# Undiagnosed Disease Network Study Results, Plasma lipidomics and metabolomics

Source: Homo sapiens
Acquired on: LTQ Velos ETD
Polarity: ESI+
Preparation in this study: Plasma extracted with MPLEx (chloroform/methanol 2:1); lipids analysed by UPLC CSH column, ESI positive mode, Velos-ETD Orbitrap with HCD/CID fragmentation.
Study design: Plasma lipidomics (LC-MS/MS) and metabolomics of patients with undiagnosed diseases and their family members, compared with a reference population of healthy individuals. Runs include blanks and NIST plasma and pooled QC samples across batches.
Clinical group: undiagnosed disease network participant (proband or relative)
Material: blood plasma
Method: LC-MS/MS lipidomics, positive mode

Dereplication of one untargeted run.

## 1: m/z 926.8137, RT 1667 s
577.520 22 C37H69O4+
601.514 11
603.535 20 C39H71O4+
625.508 10
627.531 36
629.552 16 C41H73O4+
653.548 23 C43H73O4+
891.755 10
909.742 100
Annotation: [M+NH4]+ of TG 56:5, C59H104O6 (rule-based lipid annotation).

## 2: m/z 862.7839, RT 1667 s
95.085 16 C7H11+
97.101 8 C7H13+
109.101 11 C8H13+
111.117 4 C8H15+
121.101 8 C9H13+
123.117 6 C9H15+
135.117 8 C10H15+
247.242 5 C18H31+
265.252 15 C18H33O+
563.504 100 C36H67O4+
565.519 15 C36H69O4+
575.504 16 C37H67O4+
577.519 27 C37H69O4+
589.519 41 C38H69O4+
591.535 4 C38H71O4+
603.535 36 C39H71O4+
Annotation: triacylglycerol; TG 51:2; C54H100O6; [M+NH4]+. Only the total of carbons and double bonds is known.

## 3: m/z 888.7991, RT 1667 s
95.085 19 C7H11+
97.101 8 C7H13+
109.101 13 C8H13+
111.117 5 C8H15+
121.101 9 C9H13+
123.117 8 C9H15+
135.117 11 C10H15+
137.133 5 C10H17+
149.133 6 C11H17+
247.242 5 C18H31+
263.237 8 C18H31O+
265.253 16 C18H33O+
575.504 7 C37H67O4+
589.520 100 C38H69O4+
591.535 57 C38H71O4+
601.520 51 C39H69O4+
603.535 27 C39H71O4+
615.535 8 C40H71O4+
Annotation: [M+NH4]+ of TG 53:3, C56H102O6 (rule-based lipid annotation). Sum composition; the individual chains are not resolved.

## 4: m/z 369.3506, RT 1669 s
95.085 4 C7H11+
109.101 6 C8H13+
123.117 4 C9H15+
135.117 10 C10H15+
147.117 13 C11H15+
149.132 5 C11H17+
161.132 13 C12H17+
175.148 6 C13H19+ (C14H26 lost)
189.164 4 C14H21+ (C13H24 lost)
203.179 4 C15H23+ (C12H22 lost)
215.179 5 C16H23+ (C11H22 lost)
233.226 5 C17H29+ (C10H16 lost)
243.211 5 C18H27+ (C9H18 lost)
257.226 4 C19H29+ (C8H16 lost)
259.242 5 C19H31+ (C8H14 lost)
273.258 3 C20H33+ (C7H12 lost)
287.273 4 C21H35+ (C6H10 lost)
369.352 100 precursor
Annotation: Ion formula C27H45+; adduct and structure open. Confidence 1.00.

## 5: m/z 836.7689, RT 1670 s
95.085 17 C7H11+
97.101 6 C7H13+
109.101 13 C8H13+
111.117 5 C8H15+
121.101 4 C9H13+
123.117 8 C9H15+
135.117 4 C10H15+
137.132 5 C10H17+
225.221 9 C15H29O+
239.237 11 C16H31O+
247.242 4 C18H31+
265.253 11 C18H33O+
537.488 89 C34H65O4+
549.488 8 C35H65O4+
551.504 14 C35H67O4+
563.504 100 C36H67O4+
577.519 70 C37H69O4+
591.534 6 C38H71O4+
Annotation: triacylglycerol; TG 49:1; C52H98O6; [M+NH4]+. Only the total of carbons and double bonds is known.

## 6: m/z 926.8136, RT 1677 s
91.054 24 C7H7+
95.085 29 C7H11+
105.070 21 C8H9+
109.101 20 C8H13+
119.085 26 C9H11+
121.101 22 C9H13+
131.085 16 C10H11+
133.101 21 C10H13+
135.117 17 C10H15+
147.117 15 C11H15+
203.180 41 C15H23+
265.253 17 C18H33O+
269.227 17 C20H29+
339.289 37 C21H39O3+
341.305 40 C21H41O3+
605.551 100 C39H73O4+
625.519 25 C41H69O4+
627.535 29 C41H71O4+
Annotation: triacylglycerol; TG 56:5; C59H104O6; [M+NH4]+. Sum composition; the individual chains are not resolved.

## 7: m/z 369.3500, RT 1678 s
95.085 4 C7H11+
109.101 6 C8H13+
123.117 4 C9H15+
135.117 10 C10H15+
147.117 13 C11H15+
149.132 5 C11H17+
161.132 13 C12H17+
175.148 6 C13H19+ (C14H26 lost)
189.164 5 C14H21+ (C13H24 lost)
203.179 4 C15H23+ (C12H22 lost)
215.179 5 C16H23+ (C11H22 lost)
233.226 4 C17H29+ (C10H16 lost)
243.211 6 C18H27+ (C9H18 lost)
257.226 4 C19H29+ (C8H16 lost)
259.242 6 C19H31+ (C8H14 lost)
273.258 3 C20H33+ (C7H12 lost)
287.273 4 C21H35+ (C6H10 lost)
369.352 100 precursor
Annotation: Ion formula C27H45+; adduct and structure open. Class: Steroids and steroid derivatives. Confidence 1.00.

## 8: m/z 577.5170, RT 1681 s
93.070 8 C7H9+
95.085 64 C7H11+
97.101 27 C7H13+
107.085 7 C8H11+
109.101 46 C8H13+
111.117 13 C8H15+
121.101 26 C9H13+
123.117 22 C9H15+
135.117 27 C10H15+
137.132 11 C10H17+
149.133 13 C11H17+
151.148 8 C11H19+
163.148 5 C12H19+
165.164 6 C12H21+
239.237 17 C16H31O+
247.242 13 C18H31+
265.253 24 C18H33O+
577.519 100 precursor
Annotation: Ion formula C37H69O4+; adduct and structure open. Confidence 1.00.

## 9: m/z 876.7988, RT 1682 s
95.085 9 C7H11+
97.101 4 C7H13+
109.101 6 C8H13+
121.101 5 C9H13+
135.117 5 C10H15+
239.237 5 C16H31O+
247.242 5 C18H31+
265.253 16 C18H33O+
577.519 100 C37H69O4+
603.535 53 C39H71O4+
Annotation: [M+NH4]+ of TG 52:2, C55H102O6 (rule-based lipid annotation). Sum composition; the individual chains are not resolved.

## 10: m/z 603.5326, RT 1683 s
93.070 11 C7H9+
95.085 55 C7H11+
97.101 31 C7H13+
107.085 12 C8H11+
109.101 39 C8H13+
111.117 16 C8H15+
121.101 42 C9H13+
123.117 16 C9H15+
135.117 43 C10H15+
137.133 7 C10H17+
149.132 21 C11H17+
151.148 8 C11H19+
153.127 6 C10H17O+
163.148 8 C12H19+
165.164 7 C12H21+
247.242 21 C18H31+
265.253 40 C18H33O+
603.535 100 precursor
Annotation: Ion formula C39H71O4+; adduct and structure open. Confidence 1.00.

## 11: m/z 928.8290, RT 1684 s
95.085 23 C7H11+
97.101 9 C7H13+
109.101 14 C8H13+
121.101 14 C9H13+
123.117 9 C9H15+
135.117 12 C10H15+
149.133 8 C11H17+
247.242 5 C18H31+
263.237 8 C18H31O+
265.253 17 C18H33O+
291.268 5 C20H35O+
293.284 7 C20H37O+
339.289 6 C21H39O3+
601.519 52 C39H69O4+
603.535 35 C39H71O4+
627.534 6 C41H71O4+
629.551 100 C41H73O4+
631.566 55 C41H75O4+
Annotation: [M+NH4]+ of TG 56:4, C59H106O6 (rule-based lipid annotation). Sum composition; the individual chains are not resolved.

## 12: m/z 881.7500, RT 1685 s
95.085 1 C7H11+
109.101 1 C8H13+
135.117 1 C10H15+
239.237 1 C16H31O+
265.252 2 C18H33O+
575.505 1 C37H67O4+
577.519 15 C37H69O4+
578.526 1
579.535 1 C37H71O4+
597.485 1 C37H66NaO4+
599.501 16
600.505 1
603.535 9 C39H71O4+
625.517 11 C39H70NaO4+
626.523 1
881.756 100 precursor
Annotation: Likely formula C55H102O6 ([M+Na]+, ion C55H102NaO6+). Confidence 0.95.

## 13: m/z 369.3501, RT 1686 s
95.085 5 C7H11+
109.101 6 C8H13+
123.117 4 C9H15+
135.117 10 C10H15+
147.117 13 C11H15+
149.132 6 C11H17+
161.132 14 C12H17+
175.148 6 C13H19+ (C14H26 lost)
189.164 4 C14H21+ (C13H24 lost)
203.179 4 C15H23+ (C12H22 lost)
215.179 5 C16H23+ (C11H22 lost)
233.227 4 C17H29+ (C10H16 lost)
243.211 6 C18H27+ (C9H18 lost)
257.226 4 C19H29+ (C8H16 lost)
259.242 5 C19H31+ (C8H14 lost)
273.257 4 C20H33+ (C7H12 lost)
287.273 4 C21H35+ (C6H10 lost)
369.352 100 precursor
Annotation: Ion formula C27H45+; adduct and structure open. Confidence 1.00.

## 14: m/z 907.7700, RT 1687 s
95.085 2 C7H11+
109.101 1 C8H13+
135.117 1 C10H15+
265.253 2 C18H33O+
597.486 1
601.520 5 C39H69O4+
603.535 15 C39H71O4+
604.539 2
605.551 6 C39H73O4+
606.551 1
623.502 7 C39H68NaO4+
624.504 1
625.517 16
626.520 2
627.533 5
629.551 2 C41H73O4+
651.533 2 C41H72NaO4+
907.772 100 precursor
Annotation: Likely formula C57H104O6 ([M+Na]+, ion C57H104NaO6+). Class: Glycerolipids. Confidence 0.98.

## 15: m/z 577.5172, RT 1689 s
93.070 7 C7H9+
95.085 53 C7H11+
97.101 23 C7H13+
107.085 7 C8H11+
109.101 38 C8H13+
111.117 11 C8H15+
121.101 21 C9H13+
123.117 19 C9H15+
135.117 22 C10H15+
137.132 9 C10H17+
149.132 12 C11H17+
151.148 6 C11H19+
163.148 4 C12H19+
165.164 5 C12H21+
239.237 13 C16H31O+
247.242 10 C18H31+
265.253 21 C18H33O+
577.519 100 precursor
Annotation: Ion formula C37H69O4+; adduct and structure open. Confidence 1.00.

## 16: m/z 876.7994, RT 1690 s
95.085 12 C7H11+
97.101 5 C7H13+
109.101 9 C8H13+
121.101 6 C9H13+
123.117 5 C9H15+
135.117 6 C10H15+
239.237 6 C16H31O+
247.242 5 C18H31+
265.253 15 C18H33O+
575.504 13 C37H67O4+
577.519 100 C37H69O4+
579.534 14 C37H71O4+
603.535 66 C39H71O4+
Annotation: [M+NH4]+ of TG 52:2, C55H102O6 (rule-based lipid annotation). Only the total of carbons and double bonds is known.

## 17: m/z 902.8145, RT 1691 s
95.085 16 C7H11+
97.101 7 C7H13+
109.101 12 C8H13+
121.101 9 C9H13+
123.117 8 C9H15+
135.117 9 C10H15+
137.132 4 C10H17+
149.133 5 C11H17+
247.242 6 C18H31+
263.237 8 C18H31O+
265.253 16 C18H33O+
339.289 5 C21H39O3+
575.504 5 C37H67O4+
577.519 8 C37H69O4+
601.520 48 C39H69O4+
603.535 100 C39H71O4+
605.551 50 C39H73O4+
629.551 11 C41H73O4+
Annotation: Level 3: TG 54:3 | C57H104O6 | [M+NH4]+. Only the total of carbons and double bonds is known.

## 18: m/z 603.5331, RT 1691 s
93.070 11 C7H9+
95.085 53 C7H11+
97.101 23 C7H13+
107.085 11 C8H11+
109.101 38 C8H13+
111.117 14 C8H15+
121.101 32 C9H13+
123.117 18 C9H15+
135.117 32 C10H15+
137.132 10 C10H17+
149.133 17 C11H17+
151.148 7 C11H19+
163.148 8 C12H19+
165.164 5 C12H21+
247.242 14 C18H31+
263.237 8 C18H31O+
265.253 26 C18H33O+
603.534 100 precursor
Annotation: Ion formula C39H71O4+; adduct and structure open. Class: Glycerolipids. Confidence 1.00.

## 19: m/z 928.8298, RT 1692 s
95.085 36 C7H11+
97.101 12 C7H13+
109.101 25 C8H13+
121.101 24 C9H13+
123.117 15 C9H15+
135.117 20 C10H15+
149.133 12 C11H17+
163.148 12 C12H19+
265.253 21 C18H33O+
339.289 16 C21H39O3+
577.519 19 C37H69O4+
601.520 25 C39H69O4+
603.535 43 C39H71O4+
605.551 55 C39H73O4+
627.535 60 C41H71O4+
629.551 100 C41H73O4+
631.566 50 C41H75O4+
655.567 25 C43H75O4+
Annotation: [M+NH4]+ of TG 56:4, C59H106O6 (rule-based lipid annotation). Sum composition; the individual chains are not resolved.

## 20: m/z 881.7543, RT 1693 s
95.085 1 C7H11+
109.101 1 C8H13+
239.237 1 C16H31O+
265.253 1 C18H33O+
575.504 3 C37H67O4+
577.519 11 C37H69O4+
578.521 1
579.534 2
597.486 3 C37H66NaO4+
599.501 11
600.505 1
601.517 2
603.535 8 C39H71O4+
625.517 10 C39H70NaO4+
881.756 100 precursor
Annotation: Likely formula C55H102O6 ([M+Na]+, ion C55H102NaO6+). Confidence 0.95.
